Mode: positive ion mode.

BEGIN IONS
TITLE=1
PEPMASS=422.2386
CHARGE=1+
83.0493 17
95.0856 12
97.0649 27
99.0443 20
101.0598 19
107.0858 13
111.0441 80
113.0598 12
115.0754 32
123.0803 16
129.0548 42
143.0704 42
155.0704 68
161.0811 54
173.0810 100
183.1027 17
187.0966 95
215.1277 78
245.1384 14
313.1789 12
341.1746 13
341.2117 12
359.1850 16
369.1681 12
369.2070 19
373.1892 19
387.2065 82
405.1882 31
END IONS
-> Ion C19H36NO9+, likely [M+NH4]+ of C19H32O9; structure open. Eluted at 8.0 min.
Annotated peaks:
  83.0493: C5H7O+
  95.0856: C7H11+
  97.0649: C6H9O+
  99.0443: C5H7O2+
  101.0598: C5H9O2+
  107.0858: C8H11+
  111.0441: C6H7O2+
  113.0598: C6H9O2+
  115.0754: C6H11O2+
  129.0548: C6H9O3+
  143.0704: C7H11O3+
  155.0704: C8H11O3+
  161.0811: C7H13O4+
  173.0810: C8H13O4+
  187.0966: C9H15O4+
  215.1277: C11H19O4+
  245.1384: C12H21O5+

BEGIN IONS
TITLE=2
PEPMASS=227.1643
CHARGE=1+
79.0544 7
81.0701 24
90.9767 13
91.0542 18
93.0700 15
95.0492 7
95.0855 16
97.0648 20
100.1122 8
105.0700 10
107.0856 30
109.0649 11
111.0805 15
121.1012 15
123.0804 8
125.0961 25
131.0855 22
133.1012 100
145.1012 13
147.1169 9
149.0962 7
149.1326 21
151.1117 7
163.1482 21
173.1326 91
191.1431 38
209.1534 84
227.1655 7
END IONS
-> Ion formula C13H23O3+; adduct and structure open. Eluted at 8.2 min.
Annotated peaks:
  79.0544: C6H7+
  81.0701: C6H9+
  91.0542: C7H7+
  93.0700: C7H9+
  95.0492: C6H7O+
  95.0855: C7H11+
  97.0648: C6H9O+
  105.0700: C8H9+
  107.0856: C8H11+
  109.0649: C7H9O+
  111.0805: C7H11O+
  121.1012: C9H13+
  125.0961: C8H13O+
  131.0855: C10H11+ loss of C3H12O3
  133.1012: C10H13+ loss of C3H10O3
  145.1012: C11H13+ loss of C2H10O3
  147.1169: C11H15+ loss of C2H8O3
  149.0962: C10H13O+ loss of C3H10O2
  149.1326: C11H17+ loss of C2H6O3
  151.1117: C10H15O+ loss of C3H8O2
  163.1482: C12H19+ loss of CH2O2 + H2O
  173.1326: C13H17+ loss of 3 H2O
  191.1431: C13H19O+ loss of 2 H2O
  209.1534: C13H21O2+ loss of H2O
  227.1655: C13H23O3+ (precursor)

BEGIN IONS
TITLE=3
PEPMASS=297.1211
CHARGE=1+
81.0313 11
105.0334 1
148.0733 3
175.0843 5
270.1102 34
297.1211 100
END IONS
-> Ion C15H18N2NaO3+, likely [M+Na]+ of C15H18N2O3; structure open. Eluted at 8.2 min.
Annotated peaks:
  81.0313: C3H6NaO+
  148.0733: C7H11NNaO+
  175.0843: C8H12N2NaO+
  270.1102: C14H17NNaO3+ loss of HCN
  297.1211: C15H18N2NaO3+ (precursor)

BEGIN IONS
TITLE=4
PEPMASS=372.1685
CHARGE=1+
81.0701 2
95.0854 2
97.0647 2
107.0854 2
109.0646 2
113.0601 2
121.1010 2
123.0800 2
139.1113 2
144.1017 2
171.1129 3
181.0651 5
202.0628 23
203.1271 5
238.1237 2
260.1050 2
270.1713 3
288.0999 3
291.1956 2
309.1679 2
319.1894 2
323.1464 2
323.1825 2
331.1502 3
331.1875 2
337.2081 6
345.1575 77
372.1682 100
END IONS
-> Unassigned. Eluted at 8.3 min.

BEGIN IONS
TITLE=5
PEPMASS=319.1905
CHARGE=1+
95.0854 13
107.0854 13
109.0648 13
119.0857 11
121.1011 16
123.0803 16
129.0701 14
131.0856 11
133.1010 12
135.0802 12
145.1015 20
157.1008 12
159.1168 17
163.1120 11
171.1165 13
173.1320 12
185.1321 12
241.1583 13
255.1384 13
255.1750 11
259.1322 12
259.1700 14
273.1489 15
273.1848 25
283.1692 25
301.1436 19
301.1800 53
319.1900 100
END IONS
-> Ion formula C19H27O4+; adduct and structure open. Eluted at 8.4 min.
Annotated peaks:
  95.0854: C7H11+
  107.0854: C8H11+
  109.0648: C7H9O+
  119.0857: C9H11+
  121.1011: C9H13+
  129.0701: C10H9+
  131.0856: C10H11+
  133.1010: C10H13+
  135.0802: C9H11O+
  145.1015: C11H13+
  157.1008: C12H13+
  159.1168: C12H15+
  163.1120: C11H15O+
  171.1165: C13H15+
  173.1320: C13H17+
  185.1321: C14H17+
  241.1583: C17H21O+ loss of C2H6O3
  255.1384: C17H19O2+ loss of C2H8O2
  255.1750: C18H23O+ loss of CH2O2 + H2O
  259.1322: C16H19O3+ loss of C3H8O
  259.1700: C17H23O2+ loss of C2H4O2
  273.1489: C17H21O3+ loss of C2H6O
  273.1848: C18H25O2+ loss of CH2O2
  283.1692: C19H23O2+ loss of 2 H2O
  301.1800: C19H25O3+ loss of H2O
  319.1900: C19H27O4+ (precursor)

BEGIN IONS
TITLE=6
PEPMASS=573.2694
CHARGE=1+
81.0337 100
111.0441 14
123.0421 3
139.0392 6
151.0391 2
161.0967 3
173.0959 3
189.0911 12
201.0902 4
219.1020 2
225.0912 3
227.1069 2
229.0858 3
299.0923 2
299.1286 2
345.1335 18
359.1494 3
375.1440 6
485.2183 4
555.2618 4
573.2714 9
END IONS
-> Ion formula C31H41O10+; adduct and structure open. Eluted at 8.5 min.
Annotated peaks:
  81.0337: C5H5O+
  111.0441: C6H7O2+
  139.0392: C7H7O3+
  189.0911: C12H13O2+
  201.0902: C13H13O2+
  345.1335: C19H21O6+
  375.1440: C20H23O7+
  485.2183: C27H33O8+ loss of C4H8O2
  573.2714: C31H41O10+ (precursor)

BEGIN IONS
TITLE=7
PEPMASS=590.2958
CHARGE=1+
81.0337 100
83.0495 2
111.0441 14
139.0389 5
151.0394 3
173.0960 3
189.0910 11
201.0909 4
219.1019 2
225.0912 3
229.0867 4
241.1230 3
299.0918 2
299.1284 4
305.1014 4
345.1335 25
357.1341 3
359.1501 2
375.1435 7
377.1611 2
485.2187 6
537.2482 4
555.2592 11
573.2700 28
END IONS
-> Ion C31H44NO10+, likely [M+NH4]+ of C31H40O10; structure open. Eluted at 8.5 min.
Annotated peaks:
  81.0337: C5H5O+
  111.0441: C6H7O2+
  139.0389: C7H7O3+
  189.0910: C12H13O2+
  345.1335: C19H21O6+
  375.1435: C20H23O7+
  555.2592: C31H39O9+ loss of H2O + NH3
  573.2700: C31H41O10+ loss of NH3

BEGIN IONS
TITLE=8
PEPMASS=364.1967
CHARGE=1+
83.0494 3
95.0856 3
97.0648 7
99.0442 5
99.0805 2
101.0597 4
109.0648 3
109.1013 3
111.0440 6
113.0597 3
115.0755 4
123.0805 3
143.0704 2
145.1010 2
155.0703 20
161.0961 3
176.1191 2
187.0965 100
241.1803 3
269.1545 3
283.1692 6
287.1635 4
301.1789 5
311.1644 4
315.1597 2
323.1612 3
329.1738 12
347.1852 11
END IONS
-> Ion C16H30NO8+, likely [M+NH4]+ of C16H26O8; structure open. Eluted at 8.5 min.
Annotated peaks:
  97.0648: C6H9O+
  99.0442: C5H7O2+
  111.0440: C6H7O2+
  115.0755: C6H11O2+
  155.0703: C8H11O3+
  187.0965: C9H15O4+
Ranked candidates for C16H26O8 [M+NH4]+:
  COC(=O)CCCCC(=O)OCCOC(=O)CCCCC(=O)OC (in silico), p=13%
  COC(=O)CCCCC(=O)COCOC(=O)CCCCC(=O)OC, p=5%
  other, p=82%

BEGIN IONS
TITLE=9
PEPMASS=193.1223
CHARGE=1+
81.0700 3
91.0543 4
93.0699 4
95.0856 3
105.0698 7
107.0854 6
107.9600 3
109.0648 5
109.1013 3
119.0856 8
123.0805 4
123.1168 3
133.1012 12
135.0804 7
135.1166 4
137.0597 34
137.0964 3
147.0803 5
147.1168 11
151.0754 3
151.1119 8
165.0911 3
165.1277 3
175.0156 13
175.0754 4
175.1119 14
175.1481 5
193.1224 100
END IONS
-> Ion formula C12H17O2+; adduct and structure open. Eluted at 8.7 min.
Annotated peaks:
  81.0700: C6H9+
  91.0543: C7H7+
  93.0699: C7H9+
  95.0856: C7H11+ loss of C5H6O2
  105.0698: C8H9+ loss of C4H8O2
  107.0854: C8H11+ loss of C4H6O2
  109.0648: C7H9O+ loss of C5H8O
  109.1013: C8H13+ loss of C4H4O2
  119.0856: C9H11+ loss of C3H6O2
  123.1168: C9H15+ loss of C3H2O2
  133.1012: C10H13+ loss of C2H4O2
  135.0804: C9H11O+ loss of C3H6O
  135.1166: C10H15+ loss of C2H2O2
  137.0597: C8H9O2+ loss of C4H8
  137.0964: C9H13O+ loss of C3H4O
  147.0803: C10H11O+ loss of C2H6O
  147.1168: C11H15+ loss of CH2O2
  151.0754: C9H11O2+ loss of C3H6
  151.1119: C10H15O+ loss of C2H2O
  165.0911: C10H13O2+ loss of C2H4
  165.1277: C11H17O+ loss of CO
  175.1119: C12H15O+ loss of H2O
  193.1224: C12H17O2+ (precursor)

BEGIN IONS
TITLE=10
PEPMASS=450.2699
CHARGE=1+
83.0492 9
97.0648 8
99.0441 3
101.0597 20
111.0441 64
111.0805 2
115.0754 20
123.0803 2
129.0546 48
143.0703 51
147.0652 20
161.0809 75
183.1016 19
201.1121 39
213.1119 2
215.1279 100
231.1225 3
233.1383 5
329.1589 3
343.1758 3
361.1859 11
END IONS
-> Ion C21H40NO9+, likely [M+NH4]+ of C21H36O9; structure open. Eluted at 8.8 min.
Annotated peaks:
  83.0492: C5H7O+
  97.0648: C6H9O+
  101.0597: C5H9O2+
  111.0441: C6H7O2+
  115.0754: C6H11O2+
  129.0546: C6H9O3+
  143.0703: C7H11O3+
  147.0652: C6H11O4+
  161.0809: C7H13O4+
  183.1016: C10H15O3+
  201.1121: C10H17O4+
  215.1279: C11H19O4+
  233.1383: C11H21O5+
  361.1859: C17H29O8+ loss of C4H11NO

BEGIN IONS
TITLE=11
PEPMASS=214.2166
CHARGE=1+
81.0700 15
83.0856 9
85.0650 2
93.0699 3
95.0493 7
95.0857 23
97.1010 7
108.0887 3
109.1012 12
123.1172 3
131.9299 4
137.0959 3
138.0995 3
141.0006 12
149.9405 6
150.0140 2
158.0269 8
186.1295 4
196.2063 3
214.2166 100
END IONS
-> Ion C13H28NO+, likely [M+H]+ of C13H27NO; structure open. Eluted at 8.8 min.
Annotated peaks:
  81.0700: C6H9+
  83.0856: C6H11+
  85.0650: C5H9O+
  93.0699: C7H9+
  95.0857: C7H11+
  97.1010: C7H13+
  109.1012: C8H13+
  196.2063: C13H26N+ loss of H2O
  214.2166: C13H28NO+ (precursor)
Ranked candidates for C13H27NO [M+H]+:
  2-aminotridec-4-en-1-ol, CCCCCCCCC=CCC(N)CO, p=22%
  13-aminotridecan-2-one, CC(=O)CCCCCCCCCCCN, p=13%
  11-(oxiran-2-yl)undecan-1-amine, NCCCCCCCCCCCC1CO1, p=8%
  other, p=57%

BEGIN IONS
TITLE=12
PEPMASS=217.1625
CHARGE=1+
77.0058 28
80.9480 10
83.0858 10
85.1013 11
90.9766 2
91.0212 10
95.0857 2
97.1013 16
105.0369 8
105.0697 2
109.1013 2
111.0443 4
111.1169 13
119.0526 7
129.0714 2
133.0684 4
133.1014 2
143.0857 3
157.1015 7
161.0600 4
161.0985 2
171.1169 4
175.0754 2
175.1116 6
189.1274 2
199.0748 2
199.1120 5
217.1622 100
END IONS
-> Ion C12H25OS+, likely [M+H]+ of C12H24OS; structure open. Eluted at 8.9 min.
Annotated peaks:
  77.0058: C2H5OS+
  83.0858: C6H11+
  85.1013: C6H13+
  91.0212: C3H7OS+
  95.0857: C7H11+
  97.1013: C7H13+
  105.0369: C4H9OS+
  109.1013: C8H13+
  111.1169: C8H15+
  119.0526: C5H11OS+ loss of C7H14
  133.0684: C6H13OS+ loss of C6H12
  217.1622: C12H25OS+ (precursor)

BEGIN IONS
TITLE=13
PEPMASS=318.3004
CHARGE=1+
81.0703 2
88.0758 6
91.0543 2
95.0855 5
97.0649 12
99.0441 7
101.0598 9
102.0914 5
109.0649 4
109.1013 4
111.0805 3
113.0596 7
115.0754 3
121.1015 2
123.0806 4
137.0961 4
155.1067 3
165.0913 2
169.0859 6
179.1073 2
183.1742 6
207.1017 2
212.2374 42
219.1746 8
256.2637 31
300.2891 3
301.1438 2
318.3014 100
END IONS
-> Ion formula C18H40NO3+; adduct and structure open. Eluted at 8.9 min.
Annotated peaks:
  81.0703: C6H9+
  88.0758: C4H10NO+
  91.0543: C7H7+
  95.0855: C7H11+
  97.0649: C6H9O+
  99.0441: C5H7O2+
  101.0598: C5H9O2+
  102.0914: C5H12NO+
  109.0649: C7H9O+
  109.1013: C8H13+
  111.0805: C7H11O+
  113.0596: C6H9O2+
  115.0754: C6H11O2+
  121.1015: C9H13+
  137.0961: C9H13O+
  155.1067: C9H15O2+
  212.2374: C14H30N+
  256.2637: C16H34NO+ loss of C2H6O2
  300.2891: C18H38NO2+ loss of H2O
  318.3014: C18H40NO3+ (precursor)

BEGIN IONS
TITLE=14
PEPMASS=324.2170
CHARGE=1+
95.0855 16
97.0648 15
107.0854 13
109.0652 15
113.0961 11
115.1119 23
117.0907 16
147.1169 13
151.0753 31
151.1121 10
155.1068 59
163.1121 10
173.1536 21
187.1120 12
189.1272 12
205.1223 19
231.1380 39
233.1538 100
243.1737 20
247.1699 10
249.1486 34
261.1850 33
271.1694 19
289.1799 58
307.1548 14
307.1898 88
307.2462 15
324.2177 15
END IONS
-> Ion C18H30NO4+, likely [M+NH4]+ of C18H26O4; structure open. Eluted at 9.0 min.
Annotated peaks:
  95.0855: C7H11+
  97.0648: C6H9O+
  107.0854: C8H11+
  109.0652: C7H9O+
  113.0961: C7H13O+
  115.1119: C7H15O+
  117.0907: C6H13O2+
  147.1169: C11H15+
  151.0753: C9H11O2+
  151.1121: C10H15O+
  155.1068: C9H15O2+
  163.1121: C11H15O+
  173.1536: C10H21O2+
  189.1272: C13H17O+
  205.1223: C13H17O2+
  231.1380: C15H19O2+ loss of C3H11NO2
  233.1538: C15H21O2+ loss of C3H9NO2
  243.1737: C17H23O+ loss of CH7NO3
  247.1699: C16H23O2+ loss of C2H7NO2
  249.1486: C15H21O3+ loss of C3H9NO
  261.1850: C17H25O2+ loss of CH5NO2
  271.1694: C18H23O2+ loss of 2 H2O + NH3
  289.1799: C18H25O3+ loss of H2O + NH3
  307.1898: C18H27O4+ loss of NH3
  324.2177: C18H30NO4+ (precursor)

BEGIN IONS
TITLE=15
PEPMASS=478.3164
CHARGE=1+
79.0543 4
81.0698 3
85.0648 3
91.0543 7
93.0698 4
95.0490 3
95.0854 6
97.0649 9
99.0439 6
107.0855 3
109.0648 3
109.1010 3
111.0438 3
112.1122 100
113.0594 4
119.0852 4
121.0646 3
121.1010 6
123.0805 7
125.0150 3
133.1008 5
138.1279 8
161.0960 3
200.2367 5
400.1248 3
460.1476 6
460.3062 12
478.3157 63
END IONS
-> Best ion formula, uncertain: C27H44NO6+. Eluted at 9.1 min.
Annotated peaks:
  91.0543: C7H7+
  93.0698: C7H9+
  95.0854: C7H11+
  97.0649: C6H9O+
  99.0439: C5H7O2+
  112.1122: C7H14N+
  121.1010: C9H13+
  133.1008: C10H13+
  138.1279: C9H16N+
  200.2367: C13H30N+
  460.3062: C27H42NO5+ loss of H2O
  478.3157: C27H44NO6+ (precursor)

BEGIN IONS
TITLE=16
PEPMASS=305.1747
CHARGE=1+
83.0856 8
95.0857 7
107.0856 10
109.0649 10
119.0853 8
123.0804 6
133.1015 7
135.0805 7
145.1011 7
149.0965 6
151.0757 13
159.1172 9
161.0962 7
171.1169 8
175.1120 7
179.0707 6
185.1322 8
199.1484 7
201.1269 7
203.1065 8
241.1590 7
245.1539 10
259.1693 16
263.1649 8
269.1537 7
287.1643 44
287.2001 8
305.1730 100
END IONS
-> Unknown. Eluted at 9.1 min.

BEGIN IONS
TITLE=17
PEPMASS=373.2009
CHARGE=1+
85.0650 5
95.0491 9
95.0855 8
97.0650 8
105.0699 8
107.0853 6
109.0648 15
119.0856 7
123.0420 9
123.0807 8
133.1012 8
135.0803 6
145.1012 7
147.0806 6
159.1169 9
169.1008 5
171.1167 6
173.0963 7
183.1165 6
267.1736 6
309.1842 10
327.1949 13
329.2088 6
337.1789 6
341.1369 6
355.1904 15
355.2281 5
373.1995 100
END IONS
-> Ion formula C22H29O5+; adduct and structure open. Eluted at 9.2 min.
Annotated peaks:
  85.0650: C5H9O+
  95.0491: C6H7O+
  95.0855: C7H11+
  97.0650: C6H9O+
  105.0699: C8H9+
  107.0853: C8H11+
  109.0648: C7H9O+
  119.0856: C9H11+
  133.1012: C10H13+
  135.0803: C9H11O+
  145.1012: C11H13+
  147.0806: C10H11O+
  159.1169: C12H15+
  169.1008: C13H13+
  171.1167: C13H15+
  173.0963: C12H13O+
  183.1165: C14H15+
  267.1736: C19H23O+
  309.1842: C21H25O2+ loss of CH2O2 + H2O
  327.1949: C21H27O3+ loss of CH2O2
  355.1904: C22H27O4+ loss of H2O
  373.1995: C22H29O5+ (precursor)

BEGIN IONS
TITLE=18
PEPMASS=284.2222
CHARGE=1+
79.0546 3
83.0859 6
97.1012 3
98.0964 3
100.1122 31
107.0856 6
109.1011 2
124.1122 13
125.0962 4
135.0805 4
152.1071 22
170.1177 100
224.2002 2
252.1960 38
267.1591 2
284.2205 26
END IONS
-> Ion C16H30NO3+, likely [M+H]+ of C16H29NO3; structure open. Eluted at 9.3 min.
Annotated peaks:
  83.0859: C6H11+
  100.1122: C6H14N+
  107.0856: C8H11+
  124.1122: C8H14N+
  152.1071: C9H14NO+
  170.1177: C9H16NO2+
  252.1960: C15H26NO2+ loss of CH4O
  284.2205: C16H30NO3+ (precursor)

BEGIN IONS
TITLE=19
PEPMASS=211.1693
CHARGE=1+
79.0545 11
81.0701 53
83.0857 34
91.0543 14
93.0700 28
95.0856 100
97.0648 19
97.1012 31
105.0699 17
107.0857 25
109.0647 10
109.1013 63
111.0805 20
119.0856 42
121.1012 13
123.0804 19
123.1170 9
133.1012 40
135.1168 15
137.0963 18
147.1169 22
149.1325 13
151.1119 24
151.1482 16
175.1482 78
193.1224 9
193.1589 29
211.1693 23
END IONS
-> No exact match. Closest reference: 3-hydroxylauric acid, CCCCCCCCCC(O)CC(=O)O ([M+H-H2O]+ 199.1693), shifted by +12.0000 (+C). Ion formula C13H23O2+. The formula is firmer than the structure. Eluted at 9.4 min.
Annotated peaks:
  79.0545: C6H7+
  81.0701: C6H9+
  83.0857: C6H11+
  91.0543: C7H7+
  93.0700: C7H9+
  95.0856: C7H11+
  97.0648: C6H9O+
  97.1012: C7H13+
  105.0699: C8H9+
  107.0857: C8H11+
  109.0647: C7H9O+
  109.1013: C8H13+
  111.0805: C7H11O+
  121.1012: C9H13+ loss of C4H10O2
  123.1170: C9H15+ loss of C4H8O2
  133.1012: C10H13+ loss of C3H10O2
  135.1168: C10H15+ loss of C3H8O2
  137.0963: C9H13O+ loss of C4H10O
  147.1169: C11H15+ loss of C2H8O2
  149.1325: C11H17+ loss of C2H6O2
  151.1119: C10H15O+ loss of C3H8O
  151.1482: C11H19+ loss of C2H4O2
  175.1482: C13H19+ loss of 2 H2O
  193.1589: C13H21O+ loss of H2O
  211.1693: C13H23O2+ (precursor)

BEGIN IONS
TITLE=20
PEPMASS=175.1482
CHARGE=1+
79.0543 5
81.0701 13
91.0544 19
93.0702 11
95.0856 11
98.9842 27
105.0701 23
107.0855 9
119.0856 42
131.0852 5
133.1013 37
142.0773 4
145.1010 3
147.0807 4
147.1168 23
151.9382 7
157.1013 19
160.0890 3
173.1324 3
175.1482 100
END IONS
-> Ion formula C13H19+; adduct and structure open. Eluted at 9.4 min.
Annotated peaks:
  79.0543: C6H7+ loss of C7H12
  81.0701: C6H9+ loss of C7H10
  91.0544: C7H7+ loss of C6H12
  93.0702: C7H9+ loss of C6H10
  95.0856: C7H11+ loss of C6H8
  105.0701: C8H9+ loss of C5H10
  107.0855: C8H11+ loss of C5H8
  119.0856: C9H11+ loss of C4H8
  131.0852: C10H11+ loss of C3H8
  133.1013: C10H13+ loss of C3H6
  145.1010: C11H13+ loss of C2H6
  147.1168: C11H15+ loss of C2H4
  175.1482: C13H19+ (precursor)
Ranked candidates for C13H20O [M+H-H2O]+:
  Ionone, CC(=O)C=CC1C(C)=CCCC1(C)C, p=10%
  2,4,7-Tridecatrienal, CCCCCC=CCC=CC=CC=O, p=6%
  CCC=CC=CC=CC=CC(O)CC (in silico), p=4%
  6-prop-1-en-2-yl-2,3,4,4a,5,6,7,8-octahydronaphthalen-2-ol, C=C(C)C1CCC2=CC(O)CCC2C1, p=4%
  C=CC=CCC(O)C=CC=CCCC (in silico), p=3%
  other, p=73%

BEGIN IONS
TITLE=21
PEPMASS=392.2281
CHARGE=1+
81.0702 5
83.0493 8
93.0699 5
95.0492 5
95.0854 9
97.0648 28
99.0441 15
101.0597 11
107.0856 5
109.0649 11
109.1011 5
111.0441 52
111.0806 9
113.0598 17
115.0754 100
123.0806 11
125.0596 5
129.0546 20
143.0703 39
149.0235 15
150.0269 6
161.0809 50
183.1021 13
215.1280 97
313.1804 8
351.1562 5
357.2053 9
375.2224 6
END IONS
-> Ion C18H34NO8+, likely [M+NH4]+ of C18H30O8; structure open. Eluted at 9.5 min.
Annotated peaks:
  81.0702: C6H9+
  83.0493: C5H7O+
  93.0699: C7H9+
  95.0492: C6H7O+
  95.0854: C7H11+
  97.0648: C6H9O+
  99.0441: C5H7O2+
  101.0597: C5H9O2+
  107.0856: C8H11+
  109.0649: C7H9O+
  109.1011: C8H13+
  111.0441: C6H7O2+
  111.0806: C7H11O+
  113.0598: C6H9O2+
  115.0754: C6H11O2+
  125.0596: C7H9O2+
  129.0546: C6H9O3+
  143.0703: C7H11O3+
  149.0235: C8H5O3+
  161.0809: C7H13O4+
  183.1021: C10H15O3+
  215.1280: C11H19O4+
Ranked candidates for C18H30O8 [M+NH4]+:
  COC(=O)CCCCC(=O)OCCCCOC(=O)CCCCC(=O)OC, p=31%
  other, p=69%

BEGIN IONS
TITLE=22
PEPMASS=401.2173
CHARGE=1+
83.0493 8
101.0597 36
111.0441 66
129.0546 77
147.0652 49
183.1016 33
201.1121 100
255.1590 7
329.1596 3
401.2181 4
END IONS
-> Ion formula C20H33O8+; adduct and structure open. Class: Carboxylic acids and derivatives. Eluted at 9.5 min.
Annotated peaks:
  83.0493: C5H7O+
  101.0597: C5H9O2+
  111.0441: C6H7O2+
  129.0546: C6H9O3+
  147.0652: C6H11O4+
  183.1016: C10H15O3+
  201.1121: C10H17O4+
  255.1590: C14H23O4+
  401.2181: C20H33O8+ (precursor)

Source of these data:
Source given for the study: environmental samples
Acquired on: Q Exactive
Study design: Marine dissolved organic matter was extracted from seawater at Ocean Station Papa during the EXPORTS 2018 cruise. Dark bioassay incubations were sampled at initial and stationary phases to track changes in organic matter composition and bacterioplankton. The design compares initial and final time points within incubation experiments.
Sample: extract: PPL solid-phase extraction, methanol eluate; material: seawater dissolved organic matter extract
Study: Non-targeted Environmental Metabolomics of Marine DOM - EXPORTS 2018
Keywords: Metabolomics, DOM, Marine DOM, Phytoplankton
